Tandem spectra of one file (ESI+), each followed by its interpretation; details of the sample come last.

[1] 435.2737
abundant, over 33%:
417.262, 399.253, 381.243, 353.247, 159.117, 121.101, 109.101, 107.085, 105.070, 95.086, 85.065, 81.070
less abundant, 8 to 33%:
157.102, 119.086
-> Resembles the [M+H-H2O]+ spectrum of cholic acid (CC(CCC(=O)O)C1CCC2C3C(O)CC4CC(O)CCC4(C)C3CC(O)C12C, m/z 391.2843); the precursor differs by +CO2. Ion formula C25H39O6+. The link is tentative. RT = 3.6 min

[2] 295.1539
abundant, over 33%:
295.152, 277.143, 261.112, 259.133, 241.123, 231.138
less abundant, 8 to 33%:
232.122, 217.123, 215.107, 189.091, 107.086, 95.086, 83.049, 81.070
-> Likely formula C16H22O5 ([M+H]+, ion C16H23O5+). (p = 0.90). RT = 3.6 min

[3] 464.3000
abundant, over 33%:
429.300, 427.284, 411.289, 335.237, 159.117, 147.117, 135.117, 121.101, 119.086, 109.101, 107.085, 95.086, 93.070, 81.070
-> Ion formula C26H42NO6+; adduct and structure open. (p = 0.95). RT = 3.6 min

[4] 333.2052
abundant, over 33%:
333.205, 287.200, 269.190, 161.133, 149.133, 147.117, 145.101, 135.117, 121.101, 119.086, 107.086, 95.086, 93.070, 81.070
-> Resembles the [M+H-H2O]+ spectrum of a known compound (C=C1CCC2C(C)(C(=O)O)CCCC2(C)C1CCC(=CCO)CO, m/z 319.2268); the precursor differs by +O -H2. Ion formula C20H29O4+. The formula is firmer than the structure. RT = 3.6 min

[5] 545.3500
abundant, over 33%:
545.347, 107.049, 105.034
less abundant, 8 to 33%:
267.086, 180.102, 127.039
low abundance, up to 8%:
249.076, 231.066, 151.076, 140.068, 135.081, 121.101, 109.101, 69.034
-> Unassigned. RT = 3.6 min

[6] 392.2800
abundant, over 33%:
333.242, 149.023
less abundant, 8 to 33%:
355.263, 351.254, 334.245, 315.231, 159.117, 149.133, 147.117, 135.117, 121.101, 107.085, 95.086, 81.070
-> Ion formula C23H38NO4+; adduct and structure open. Likely class: Steroids and steroid derivatives. (p = 0.99). RT = 3.7 min

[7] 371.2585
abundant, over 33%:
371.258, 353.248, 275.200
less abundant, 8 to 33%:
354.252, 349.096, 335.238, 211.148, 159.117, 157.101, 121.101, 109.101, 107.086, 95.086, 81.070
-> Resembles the [M+H-2H2O]+ spectrum of 3a,4b,7a-trihydroxy-5b-cholanoic acid (CC(CCC(=O)O)C1CCC2C3C(O)CC4C(O)C(O)CCC4(C)C3CCC12C, m/z 373.2737); the precursor differs by -H2. Ion formula C24H35O3+. Treat the relationship as a lead only. RT = 3.9 min

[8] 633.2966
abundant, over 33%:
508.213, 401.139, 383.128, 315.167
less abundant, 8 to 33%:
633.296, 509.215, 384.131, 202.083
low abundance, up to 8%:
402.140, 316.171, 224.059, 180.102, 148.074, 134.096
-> Unassigned. RT = 3.9 min

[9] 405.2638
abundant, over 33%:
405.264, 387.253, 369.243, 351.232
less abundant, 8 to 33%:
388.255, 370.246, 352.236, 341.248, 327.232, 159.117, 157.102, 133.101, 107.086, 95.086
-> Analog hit: 3alpha,6beta,7beta,12alpha-Tetrahydroxy-5beta-cholan-24-oic Acid | CC(CCC(=O)O)C1CCC2C3C(O)C(O)C4CC(O)CCC4(C)C3CC(O)C12C | [M+H-2H2O]+ | delta +15.9949 | +O. That gives C24H37O5+. The scaffold is a hypothesis. RT = 3.9 min

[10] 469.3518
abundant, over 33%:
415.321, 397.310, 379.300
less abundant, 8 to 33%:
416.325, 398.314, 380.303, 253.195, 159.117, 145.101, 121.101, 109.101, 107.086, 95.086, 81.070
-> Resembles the [M+H]+ spectrum of 5beta-Bufol (CC(CCCC(C)(O)CO)C1CCC2C3C(O)CC4CC(O)CCC4(C)C3CC(O)C12C, m/z 453.3575); the precursor differs by +O. Formula C27H48O6, [M+H]+. Likely change: an extra oxygen (hydroxylated or oxidized form). Treat the relationship as a lead only. RT = 3.9 min

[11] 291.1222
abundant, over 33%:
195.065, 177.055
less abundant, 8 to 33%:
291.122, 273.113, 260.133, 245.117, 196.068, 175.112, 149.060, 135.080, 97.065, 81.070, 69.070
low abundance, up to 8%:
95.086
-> Likely formula C16H18O5 ([M+H]+, ion C16H19O5+). (p = 0.79). RT = 4.1 min

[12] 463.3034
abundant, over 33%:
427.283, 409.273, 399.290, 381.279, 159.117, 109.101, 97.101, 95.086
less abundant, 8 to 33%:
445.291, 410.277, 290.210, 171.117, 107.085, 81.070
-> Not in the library, but it fragments like a known compound (CC(CCC(=O)O)C1CCC2C3C(=O)C(O)C4CC(O)CCC4(C)C3CCC12C) offset by +56.0262 = +C3H4O. So [M+H]+ of C27H42O6. The formula is firmer than the structure. RT = 4.3 min

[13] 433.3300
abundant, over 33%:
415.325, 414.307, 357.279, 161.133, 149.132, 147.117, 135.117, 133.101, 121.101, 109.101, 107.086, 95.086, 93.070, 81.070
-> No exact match. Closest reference: Deoxycholic acid, CC(CCC(=O)O)C1CCC2C3CCC4CC(O)CCC4(C)C3CC(O)C12C ([M+H-H2O]+ 375.2894), shifted by +58.0419 (+C3H6O). That gives C27H45O4+. The scaffold is a hypothesis. RT = 4.4 min

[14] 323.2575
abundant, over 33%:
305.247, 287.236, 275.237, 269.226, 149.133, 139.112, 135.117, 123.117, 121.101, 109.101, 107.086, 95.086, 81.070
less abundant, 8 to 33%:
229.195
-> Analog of rosiptor (C=C1CCC2C(CN)C(C3(C)CCC(O)CC3CO)CCC12C); mass difference +0.9840, +O -HN. So [M+H]+ of C20H34O3. The link is tentative. RT = 4.4 min

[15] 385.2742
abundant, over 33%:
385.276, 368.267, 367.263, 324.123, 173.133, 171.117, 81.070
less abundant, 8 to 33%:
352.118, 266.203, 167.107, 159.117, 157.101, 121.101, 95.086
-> Ion formula C25H37O3+; adduct and structure open. Likely class: Steroids and steroid derivatives. (p = 1.00). RT = 4.4 min

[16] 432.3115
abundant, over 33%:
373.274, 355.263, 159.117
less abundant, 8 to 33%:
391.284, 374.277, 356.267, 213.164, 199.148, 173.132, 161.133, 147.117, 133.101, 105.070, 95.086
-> Ion formula C26H42NO4+; adduct and structure open. This ion alone may not settle the call. (p = 0.90). RT = 4.6 min

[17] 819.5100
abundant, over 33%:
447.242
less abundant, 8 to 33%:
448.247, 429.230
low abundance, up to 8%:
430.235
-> No confident match or formula. RT = 4.6 min

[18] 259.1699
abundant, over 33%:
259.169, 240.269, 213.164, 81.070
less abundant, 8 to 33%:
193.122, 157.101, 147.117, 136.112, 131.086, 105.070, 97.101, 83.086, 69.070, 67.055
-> Ion formula C17H23O2+; adduct and structure open. (p = 1.00). RT = 4.8 min.
Possible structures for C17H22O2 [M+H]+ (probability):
- CC1(C(=O)O)CCCC2(C)c3ccccc3CCC12: 14%
- something else: 86%

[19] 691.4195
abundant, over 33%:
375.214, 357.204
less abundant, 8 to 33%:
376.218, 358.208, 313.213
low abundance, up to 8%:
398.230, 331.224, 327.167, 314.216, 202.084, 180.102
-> Ion formula C40H60NaO8+; adduct and structure open. (p = 0.99). RT = 4.8 min

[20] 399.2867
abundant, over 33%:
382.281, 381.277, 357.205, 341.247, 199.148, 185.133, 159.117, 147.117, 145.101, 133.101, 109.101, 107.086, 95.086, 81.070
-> Ion formula C26H39O3+; adduct and structure open. Likely class: Steroids and steroid derivatives. (p = 1.00). RT = 4.9 min.
Possible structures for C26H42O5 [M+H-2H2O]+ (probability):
- CC=C1C(O)C2C(CC(O)C3(C)C(C(C)CCC(=O)O)CCC23)C2(C)CCC(O)CC12: 10%
- something else: 90%

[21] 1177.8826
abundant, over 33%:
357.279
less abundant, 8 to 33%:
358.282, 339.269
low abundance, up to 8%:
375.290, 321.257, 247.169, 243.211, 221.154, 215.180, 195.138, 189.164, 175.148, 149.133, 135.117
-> Unassigned. RT = 5.0 min

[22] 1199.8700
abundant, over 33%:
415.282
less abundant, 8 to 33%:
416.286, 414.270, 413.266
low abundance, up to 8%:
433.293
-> Unknown. RT = 5.0 min

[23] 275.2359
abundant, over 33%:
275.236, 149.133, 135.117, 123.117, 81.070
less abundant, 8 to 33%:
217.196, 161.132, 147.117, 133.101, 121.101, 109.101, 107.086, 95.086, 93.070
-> Ion formula C19H31O+; adduct and structure open. (p = 1.00). RT = 5.0 min

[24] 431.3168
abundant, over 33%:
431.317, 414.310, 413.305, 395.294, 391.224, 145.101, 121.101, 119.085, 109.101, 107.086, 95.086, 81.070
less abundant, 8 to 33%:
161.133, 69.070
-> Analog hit: Deoxycholic acid | CC(CCC(=O)O)C1CCC2C3CCC4CC(O)CCC4(C)C3CC(O)C12C | [M+H-H2O]+ | delta +56.0262 | +C3H4O. Ion formula C27H43O4+. The link is tentative. RT = 5.1 min

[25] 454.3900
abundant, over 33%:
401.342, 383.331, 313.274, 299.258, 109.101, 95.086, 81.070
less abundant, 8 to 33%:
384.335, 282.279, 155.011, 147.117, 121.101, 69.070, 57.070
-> Ion formula C27H52NO4+; adduct and structure open. Likely class: Steroids and steroid derivatives. (p = 1.00). RT = 5.1 min

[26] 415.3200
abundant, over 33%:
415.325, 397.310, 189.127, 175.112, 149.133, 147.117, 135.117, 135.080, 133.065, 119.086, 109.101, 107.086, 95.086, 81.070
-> Not annotated. RT = 5.1 min

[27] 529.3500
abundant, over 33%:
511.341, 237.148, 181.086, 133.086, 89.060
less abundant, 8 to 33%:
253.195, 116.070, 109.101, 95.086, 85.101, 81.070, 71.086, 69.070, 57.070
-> Likely formula C30H50O6 ([M+Na]+, ion C30H50NaO6+). (p = 0.93). RT = 5.1 min

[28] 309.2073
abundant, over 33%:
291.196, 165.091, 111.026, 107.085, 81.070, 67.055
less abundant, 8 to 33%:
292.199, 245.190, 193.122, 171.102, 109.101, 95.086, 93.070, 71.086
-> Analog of FA 18:4;O; mass difference +15.9949, +O. Formula C18H28O4, [M+H]+. Treat the relationship as a lead only. RT = 5.2 min

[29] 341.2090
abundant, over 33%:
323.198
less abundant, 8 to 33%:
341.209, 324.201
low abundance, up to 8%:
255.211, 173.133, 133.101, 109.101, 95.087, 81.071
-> Likely formula C20H30O3 ([M+Na]+, ion C20H30NaO3+). (p = 0.88). RT = 5.2 min.
Possible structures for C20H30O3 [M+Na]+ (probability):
- 12-Hydroxyabietic acid, CC(C)C1=CC2=CCC3C(C)(C(=O)O)CCCC3(C)C2CC1O: 6%
- (Ent-7alpha)-7-Hydroxy-8(14),15-pimaradien-19-oic acid, C=CC1(C)C=C2C(O)CC3C(C)(C(=O)O)CCCC3(C)C2CC1: 6%
- something else: 88%

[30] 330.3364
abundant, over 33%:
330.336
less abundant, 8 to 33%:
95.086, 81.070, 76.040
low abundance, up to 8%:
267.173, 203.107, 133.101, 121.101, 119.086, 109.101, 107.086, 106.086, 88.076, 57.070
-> Ion formula C20H44NO2+; adduct and structure open. (p = 0.99). RT = 5.2 min

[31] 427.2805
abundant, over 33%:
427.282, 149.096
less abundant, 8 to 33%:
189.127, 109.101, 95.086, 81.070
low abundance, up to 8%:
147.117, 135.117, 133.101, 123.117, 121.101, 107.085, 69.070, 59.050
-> Level 3: related to the [M+Na]+ ion of 3Beta-Hydroxy-23,24-Bisnorchol-5-Enic Acid, CC(C(=O)O)C1CCC2C3CC=C4CC(O)CCC4(C)C3CCC12C, with +C3H6O (+58.0419 Da). That gives C25H40O4 ([M+Na]+). The scaffold is a hypothesis. RT = 5.2 min

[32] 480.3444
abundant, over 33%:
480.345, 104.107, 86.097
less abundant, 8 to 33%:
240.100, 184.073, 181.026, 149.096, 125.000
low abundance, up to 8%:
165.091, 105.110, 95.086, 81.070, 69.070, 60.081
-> Ion formula C24H51NO6P+; adduct and structure open. Likely class: Glycerophospholipids. (p = 1.00). RT = 5.2 min

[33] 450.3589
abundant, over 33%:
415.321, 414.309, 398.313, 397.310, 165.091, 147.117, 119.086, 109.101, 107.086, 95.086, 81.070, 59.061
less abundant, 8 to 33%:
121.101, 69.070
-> Likely formula C27H44O4 ([M+NH4]+, ion C27H48NO4+). Likely class: Steroids and steroid derivatives. (p = 1.00). RT = 5.3 min.
Possible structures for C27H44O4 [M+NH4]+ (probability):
- Calcitetrol, C=C1C(=CC=C2CCCC3(C)C2CCC3C(C)CCC(O)C(C)(C)O)CC(O)CC1O: 41%
- 3beta,7alpha-Dihydroxy-5-cholestenoate, CC(CCCC(C)C1CCC2C3C(O)C=C4CC(O)CCC4(C)C3CCC12C)C(=O)O: 9%
- 1alpha,23S,25-trihydroxycholecalciferol, C=C1C(=CC=C2CCCC3(C)C2CCC3C(C)CC(O)CC(C)(C)O)CC(O)CC1O: 5%
- 1-alpha-25,26-dihydroxy-vitamin D3, C=C1C(=CC=C2CCCC3(C)C2CCC3C(C)CCCC(C)(O)CO)CC(O)CC1O: 4%
- something else: 41%

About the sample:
Species: Rattus norvegicus
MS platform: Q Exactive
Sample: material: feces
Title: ONR RatStudy
Keywords: Sleep Deprivation
